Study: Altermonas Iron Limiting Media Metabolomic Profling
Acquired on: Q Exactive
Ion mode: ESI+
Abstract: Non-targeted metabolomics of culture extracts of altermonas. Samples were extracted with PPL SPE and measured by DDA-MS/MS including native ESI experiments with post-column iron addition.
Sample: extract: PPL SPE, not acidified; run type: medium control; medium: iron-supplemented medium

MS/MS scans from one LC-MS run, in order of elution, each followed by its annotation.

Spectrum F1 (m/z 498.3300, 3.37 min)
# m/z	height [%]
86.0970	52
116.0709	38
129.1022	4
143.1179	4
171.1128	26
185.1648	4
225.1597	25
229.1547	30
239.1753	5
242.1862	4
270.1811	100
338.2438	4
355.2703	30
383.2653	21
Ion C24H44N5O6+, likely [M+H]+ of C24H43N5O6; structure open. Confidence 0.97.
Peak formulas, by exact mass: 86.0970 C5H12N+; 116.0709 C5H10NO2+; 171.1128 C8H15N2O2+; 225.1597 C12H21N2O2+; 229.1547 C11H21N2O3+; 239.1753 C13H23N2O2+; 270.1811 C13H24N3O3+; 355.2703 C18H35N4O3+; 383.2653 C19H35N4O4+

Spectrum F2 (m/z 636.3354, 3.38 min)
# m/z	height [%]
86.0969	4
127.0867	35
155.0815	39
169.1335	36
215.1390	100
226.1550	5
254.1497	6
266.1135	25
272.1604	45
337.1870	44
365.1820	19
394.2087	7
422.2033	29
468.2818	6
Ion C29H46N7O9+, likely [M+H]+ of C29H45N7O9; structure open. Class: Polypeptides. Confidence 0.96.
Chance of each structure for C29H45N7O9 [M+H]+: 15% CC(C)C(NC(=O)C1CCCN1C(=O)CNC(=O)C(NC(=O)C1CCCN1C(=O)CNC(=O)C1CCC(=O)N1)C(C)C)C(=O)O (in silico); 85% not listed
Peak formulas, by exact mass: 127.0867 C6H11N2O+; 155.0815 C7H11N2O2+; 169.1335 C9H17N2O+; 215.1390 C10H19N2O3+; 226.1550 C11H20N3O2+; 254.1497 C12H20N3O3+; 266.1135 C12H16N3O4+; 272.1604 C12H22N3O4+; 422.2033 C19H28N5O6+; 468.2818 C22H38N5O6+

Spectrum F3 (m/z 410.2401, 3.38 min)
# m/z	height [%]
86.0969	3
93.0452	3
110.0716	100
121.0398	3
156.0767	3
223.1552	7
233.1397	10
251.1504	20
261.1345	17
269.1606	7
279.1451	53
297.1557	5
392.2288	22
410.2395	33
Ion C19H32N5O5+, likely [M+H]+ of C19H31N5O5; structure open. Class: Polypeptides. Confidence 0.95.
Peak formulas, by exact mass: 110.0716 C5H8N3+; 233.1397 C12H17N4O+; 251.1504 C12H19N4O2+; 261.1345 C13H17N4O2+; 269.1606 C12H21N4O3+; 279.1451 C13H19N4O3+; 297.1557 C13H21N4O4+; 392.2288 C19H30N5O4+ (H2O lost); 410.2395 C19H32N5O5+ (precursor)

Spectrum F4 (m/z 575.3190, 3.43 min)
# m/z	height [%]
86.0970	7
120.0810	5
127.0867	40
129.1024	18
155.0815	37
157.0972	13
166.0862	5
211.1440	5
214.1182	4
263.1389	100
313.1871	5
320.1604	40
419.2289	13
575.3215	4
Ion C28H43N6O7+, likely [M+H]+ of C28H42N6O7; structure open. Class: Polypeptides. Confidence 0.99.
Chance of each structure for C28H42N6O7 [M+H]+: 13% CC(C)C(NC(=O)CN)C(=O)NC(C(=O)NCC(=O)N1CCCC1C(=O)NC(Cc1ccccc1)C(=O)O)C(C)C (in silico); 4% CC(C)C(N)C(=O)NCC(=O)NC(C(=O)NCC(=O)N1CCCC1C(=O)NC(Cc1ccccc1)C(=O)O)C(C)C (in silico); 83% not listed
Peak formulas, by exact mass: 86.0970 C5H12N+; 120.0810 C8H10N+; 127.0867 C6H11N2O+; 129.1024 C6H13N2O+; 155.0815 C7H11N2O2+; 157.0972 C7H13N2O2+; 166.0862 C9H12NO2+; 211.1440 C11H19N2O2+; 214.1182 C9H16N3O3+; 263.1389 C14H19N2O3+; 313.1871 C14H25N4O4+; 320.1604 C16H22N3O4+; 419.2289 C21H31N4O5+; 575.3215 C28H43N6O7+ (precursor)

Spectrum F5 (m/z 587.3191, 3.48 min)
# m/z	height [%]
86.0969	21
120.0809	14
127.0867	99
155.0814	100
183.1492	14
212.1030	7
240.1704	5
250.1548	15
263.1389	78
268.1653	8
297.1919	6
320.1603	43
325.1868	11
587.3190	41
Ion C29H43N6O7+, likely [M+H]+ of C29H42N6O7; structure open. Class: Polypeptides. Confidence 0.99.
Chance of each structure for C29H42N6O7 [M+H]+: 12% CC(C)CC(NC(=O)C1CCCN1C(=O)CN)C(=O)NCC(=O)N1CCCC1C(=O)NC(Cc1ccccc1)C(=O)O (in silico); 88% not listed
Peak formulas, by exact mass: 86.0969 C5H12N+; 120.0809 C8H10N+; 127.0867 C6H11N2O+; 155.0814 C7H11N2O2+; 183.1492 C10H19N2O+; 212.1030 C9H14N3O3+; 240.1704 C12H22N3O2+; 250.1548 C13H20N3O2+; 263.1389 C14H19N2O3+; 268.1653 C13H22N3O3+; 320.1603 C16H22N3O4+; 325.1868 C15H25N4O4+; 587.3190 C29H43N6O7+ (precursor)

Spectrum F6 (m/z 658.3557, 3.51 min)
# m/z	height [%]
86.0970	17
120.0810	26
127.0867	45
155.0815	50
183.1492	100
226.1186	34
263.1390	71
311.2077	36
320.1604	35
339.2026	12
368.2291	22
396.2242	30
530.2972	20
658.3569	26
Ion C32H48N7O8+, likely [M+H]+ of C32H47N7O8; structure open. Class: Polypeptides. Confidence 0.99.
Peak formulas, by exact mass: 86.0970 C5H12N+; 120.0810 C8H10N+; 127.0867 C6H11N2O+; 155.0815 C7H11N2O2+; 183.1492 C10H19N2O+; 226.1186 C10H16N3O3+; 263.1390 C14H19N2O3+; 320.1604 C16H22N3O4+; 396.2242 C18H30N5O5+; 530.2972 C27H40N5O6+; 658.3569 C32H48N7O8+ (precursor)

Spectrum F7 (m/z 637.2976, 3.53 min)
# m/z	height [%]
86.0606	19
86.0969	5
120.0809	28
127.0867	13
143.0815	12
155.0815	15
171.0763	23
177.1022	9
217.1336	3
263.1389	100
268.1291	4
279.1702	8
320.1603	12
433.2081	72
Ion C32H41N6O8+, likely [M+H]+ of C32H40N6O8; structure open. Confidence 0.92.
Chance of each structure for C32H40N6O8 [M+H]+: 16% NCC(=O)NC(Cc1ccccc1)C(=O)N1CC(O)CC1C(=O)NCC(=O)N1CCCC1C(=O)NC(Cc1ccccc1)C(=O)O (in silico); 84% not listed
Peak formulas, by exact mass: 86.0606 C4H8NO+; 86.0969 C5H12N+; 120.0809 C8H10N+; 127.0867 C6H11N2O+; 143.0815 C6H11N2O2+; 155.0815 C7H11N2O2+; 171.0763 C7H11N2O3+; 177.1022 C10H13N2O+; 263.1389 C14H19N2O3+; 268.1291 C12H18N3O4+; 279.1702 C15H23N2O3+; 320.1603 C16H22N3O4+; 433.2081 C21H29N4O6+

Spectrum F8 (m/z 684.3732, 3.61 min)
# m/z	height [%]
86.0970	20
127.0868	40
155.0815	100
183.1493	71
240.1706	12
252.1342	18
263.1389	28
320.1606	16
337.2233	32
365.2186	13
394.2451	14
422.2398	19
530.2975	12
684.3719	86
Ion C34H50N7O8+, likely [M+H]+ of C34H49N7O8; structure open. Class: Polypeptides. Confidence 0.98.
Chance of each structure for C34H49N7O8 [M+H]+: 6% CC(C)CC(NC(=O)C1CCCN1C(=O)CNC(=O)C1CCCN1)C(=O)NCC(=O)N1CCCC1C(=O)NC(Cc1ccccc1)C(=O)O (in silico); 6% CCC(C)C(NC(=O)C1CCCN1C(=O)CNC(=O)C1CCCN1)C(=O)NCC(=O)N1CCCC1C(=O)NC(Cc1ccccc1)C(=O)O (in silico); 88% not listed
Peak formulas, by exact mass: 86.0970 C5H12N+; 127.0868 C6H11N2O+; 155.0815 C7H11N2O2+; 183.1493 C10H19N2O+; 240.1706 C12H22N3O2+; 252.1342 C12H18N3O3+; 263.1389 C14H19N2O3+; 422.2398 C20H32N5O5+; 530.2975 C27H40N5O6+; 684.3719 C34H50N7O8+ (precursor)

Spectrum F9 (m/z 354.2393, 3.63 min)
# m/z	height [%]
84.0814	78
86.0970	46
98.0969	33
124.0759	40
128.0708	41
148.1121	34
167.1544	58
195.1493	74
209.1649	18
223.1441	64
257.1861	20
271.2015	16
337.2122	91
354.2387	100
Tentative composition C18H32N3O4+. Confidence 0.78.
Peak formulas, by exact mass: 84.0814 C5H10N+; 86.0970 C5H12N+; 98.0969 C6H12N+; 124.0759 C7H10NO+; 128.0708 C6H10NO2+; 148.1121 C10H14N+; 167.1544 C10H19N2+; 195.1493 C11H19N2O+; 209.1649 C12H21N2O+; 223.1441 C12H19N2O2+; 257.1861 C13H25N2O3+ (C5H7NO lost); 271.2015 C14H27N2O3+ (C4H5NO lost); 337.2122 C18H29N2O4+ (NH3 lost); 354.2387 C18H32N3O4+ (precursor)

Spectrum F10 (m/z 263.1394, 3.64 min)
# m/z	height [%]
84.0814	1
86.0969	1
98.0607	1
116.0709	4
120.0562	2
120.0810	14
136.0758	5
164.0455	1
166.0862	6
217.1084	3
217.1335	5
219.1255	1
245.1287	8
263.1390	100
The ion is C14H19N2O3+. Class: Carboxylic acids and derivatives. Confidence 0.99.
Peak formulas, by exact mass: 84.0814 C5H10N+; 86.0969 C5H12N+; 98.0607 C5H8NO+; 116.0709 C5H10NO2+; 120.0562 C8H8O+•; 120.0810 C8H10N+; 136.0758 C8H10NO+; 166.0862 C9H12NO2+ (C5H7NO lost); 217.1335 C13H17N2O+ (CH2O2 lost); 245.1287 C14H17N2O2+ (H2O lost); 263.1390 C14H19N2O3+ (precursor)

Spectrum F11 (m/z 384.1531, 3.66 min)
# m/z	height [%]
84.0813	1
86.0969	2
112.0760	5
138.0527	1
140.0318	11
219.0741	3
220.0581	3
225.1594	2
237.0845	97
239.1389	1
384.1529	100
Ion C18H23N3NaO5+, likely [M+Na]+ of C18H23N3O5; structure open. Confidence 0.98.
Peak formulas, by exact mass: 112.0760 C6H10NO+; 140.0318 C4H7NNaO3+; 237.0845 C9H14N2NaO4+; 384.1529 C18H23N3NaO5+ (precursor)

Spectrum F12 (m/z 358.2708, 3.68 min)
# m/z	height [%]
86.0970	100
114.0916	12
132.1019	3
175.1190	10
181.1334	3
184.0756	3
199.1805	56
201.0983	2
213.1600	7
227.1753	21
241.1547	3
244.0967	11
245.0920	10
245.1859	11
Ion C18H36N3O4+, likely [M+H]+ of C18H35N3O4; structure open. Confidence 0.93.
Peak formulas, by exact mass: 86.0970 C5H12N+; 114.0916 C6H12NO+; 199.1805 C11H23N2O+; 213.1600 C11H21N2O2+; 227.1753 C12H23N2O2+; 245.1859 C12H25N2O3+

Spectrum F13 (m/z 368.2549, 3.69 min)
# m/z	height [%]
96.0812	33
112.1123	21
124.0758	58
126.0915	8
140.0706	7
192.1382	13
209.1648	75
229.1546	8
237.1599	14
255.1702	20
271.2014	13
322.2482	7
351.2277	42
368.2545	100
Tentative composition C19H34N3O4+. Confidence 0.80.
Peak formulas, by exact mass: 96.0812 C6H10N+; 112.1123 C7H14N+; 124.0758 C7H10NO+; 126.0915 C7H12NO+; 140.0706 C7H10NO2+; 192.1382 C12H18NO+; 209.1648 C12H21N2O+; 229.1546 C11H21N2O3+; 237.1599 C13H21N2O2+; 255.1702 C13H23N2O3+; 271.2014 C14H27N2O3+ (C5H7NO lost); 322.2482 C18H32N3O2+ (CH2O2 lost); 351.2277 C19H31N2O4+ (NH3 lost); 368.2545 C19H34N3O4+ (precursor)

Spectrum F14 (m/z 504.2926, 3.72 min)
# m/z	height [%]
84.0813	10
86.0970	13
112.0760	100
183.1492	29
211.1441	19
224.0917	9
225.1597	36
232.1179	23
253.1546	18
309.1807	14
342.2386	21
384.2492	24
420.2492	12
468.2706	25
Ion C23H42N3O9+, likely [M+H]+ of C23H41N3O9; structure open. Confidence 0.93.
Peak formulas, by exact mass: 84.0813 C5H10N+; 86.0970 C5H12N+; 112.0760 C6H10NO+; 183.1492 C10H19N2O+; 211.1441 C11H19N2O2+; 224.0917 C11H14NO4+; 225.1597 C12H21N2O2+; 232.1179 C10H18NO5+; 253.1546 C13H21N2O3+; 309.1807 C16H25N2O4+; 342.2386 C17H32N3O4+; 384.2492 C19H34N3O5+; 420.2492 C22H34N3O5+ (CH8O4 lost); 468.2706 C23H38N3O7+ (2 H2O lost)

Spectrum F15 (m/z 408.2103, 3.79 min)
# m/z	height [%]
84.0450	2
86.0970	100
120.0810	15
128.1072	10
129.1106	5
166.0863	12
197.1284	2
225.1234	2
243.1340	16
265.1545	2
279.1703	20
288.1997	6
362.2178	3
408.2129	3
Ion C20H30N3O6+, likely [M+H]+ of C20H29N3O6; structure open. Class: Carboxylic acids and derivatives. Confidence 0.98.
Chance of each structure for C20H29N3O6 [M+H]+: 20% CC(C)CC(NC(=O)CCC(N)C(=O)O)C(=O)NC(Cc1ccccc1)C(=O)O (in silico); 12% CCC(C)C(NC(=O)CCC(N)C(=O)O)C(=O)NC(Cc1ccccc1)C(=O)O; 68% not listed
Peak formulas, by exact mass: 86.0970 C5H12N+; 120.0810 C8H10N+; 128.1072 C7H14NO+; 166.0863 C9H12NO2+; 243.1340 C11H19N2O4+; 279.1703 C15H23N2O3+; 408.2129 C20H30N3O6+ (precursor)

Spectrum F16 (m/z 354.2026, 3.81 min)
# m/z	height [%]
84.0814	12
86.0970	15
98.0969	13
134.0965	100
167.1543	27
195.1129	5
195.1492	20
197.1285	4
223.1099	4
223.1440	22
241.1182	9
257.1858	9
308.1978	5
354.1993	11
Ion C17H28N3O5+; neutral C17H27N3O5, RDBE 6; structure open.
Peak formulas, by exact mass: 84.0814 C5H10N+; 86.0970 C5H12N+; 98.0969 C6H12N+; 134.0965 C9H12N+; 167.1543 C10H19N2+; 195.1129 C10H15N2O2+; 195.1492 C11H19N2O+; 197.1285 C10H17N2O2+; 223.1440 C12H19N2O2+; 241.1182 C11H17N2O4+; 257.1858 C13H25N2O3+ (C4H3NO2 lost); 308.1978 C16H26N3O3+ (CH2O2 lost); 354.1993 C17H28N3O5+ (precursor)

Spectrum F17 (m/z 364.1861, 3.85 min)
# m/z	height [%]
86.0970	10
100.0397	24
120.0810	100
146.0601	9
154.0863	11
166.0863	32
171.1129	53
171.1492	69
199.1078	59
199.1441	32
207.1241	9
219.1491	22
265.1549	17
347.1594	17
Ion C18H26N3O5+, likely [M+H]+ of C18H25N3O5; structure open. Confidence 0.99.
Peak formulas, by exact mass: 86.0970 C5H12N+; 100.0397 C4H6NO2+; 120.0810 C8H10N+; 146.0601 C9H8NO+; 154.0863 C8H12NO2+; 166.0863 C9H12NO2+; 171.1129 C8H15N2O2+; 171.1492 C9H19N2O+; 199.1078 C9H15N2O3+; 199.1441 C10H19N2O2+; 219.1491 C13H19N2O+; 265.1549 C14H21N2O3+ (C4H5NO2 lost); 347.1594 C18H23N2O5+ (NH3 lost)

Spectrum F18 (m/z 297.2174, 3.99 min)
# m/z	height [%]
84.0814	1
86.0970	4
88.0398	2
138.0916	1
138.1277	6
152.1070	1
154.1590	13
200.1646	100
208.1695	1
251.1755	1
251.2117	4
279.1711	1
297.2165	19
Ion C16H29N2O3+, likely [M+H]+ of C16H28N2O3; structure open. Class: Carboxylic acids and derivatives. Confidence 0.90.
Peak formulas, by exact mass: 138.1277 C9H16N+; 154.1590 C10H20N+; 200.1646 C11H22NO2+ (C5H7NO lost); 297.2165 C16H29N2O3+ (precursor)

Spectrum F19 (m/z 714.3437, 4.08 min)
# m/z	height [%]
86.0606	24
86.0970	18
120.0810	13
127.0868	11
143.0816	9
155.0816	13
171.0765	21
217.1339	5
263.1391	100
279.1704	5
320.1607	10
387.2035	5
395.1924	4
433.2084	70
Ion C34H48N7O10+, likely [M+H]+ of C34H47N7O10; structure open. Class: Polypeptides. Confidence 0.97.
Peak formulas, by exact mass: 86.0606 C4H8NO+; 86.0970 C5H12N+; 120.0810 C8H10N+; 127.0868 C6H11N2O+; 143.0816 C6H11N2O2+; 155.0816 C7H11N2O2+; 171.0765 C7H11N2O3+; 217.1339 C13H17N2O+; 263.1391 C14H19N2O3+; 279.1704 C15H23N2O3+; 387.2035 C20H27N4O4+

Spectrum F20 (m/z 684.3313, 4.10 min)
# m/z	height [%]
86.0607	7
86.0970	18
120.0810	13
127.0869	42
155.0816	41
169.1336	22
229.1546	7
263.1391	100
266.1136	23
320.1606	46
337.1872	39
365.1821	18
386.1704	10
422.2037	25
Ion C33H46N7O9+, likely [M+H]+ of C33H45N7O9; structure open. Class: Carboxylic acids and derivatives. Confidence 0.98.
Peak formulas, by exact mass: 86.0607 C4H8NO+; 86.0970 C5H12N+; 120.0810 C8H10N+; 127.0869 C6H11N2O+; 155.0816 C7H11N2O2+; 169.1336 C9H17N2O+; 229.1546 C11H21N2O3+; 263.1391 C14H19N2O3+; 266.1136 C12H16N3O4+; 386.1704 C20H24N3O5+; 422.2037 C19H28N5O6+
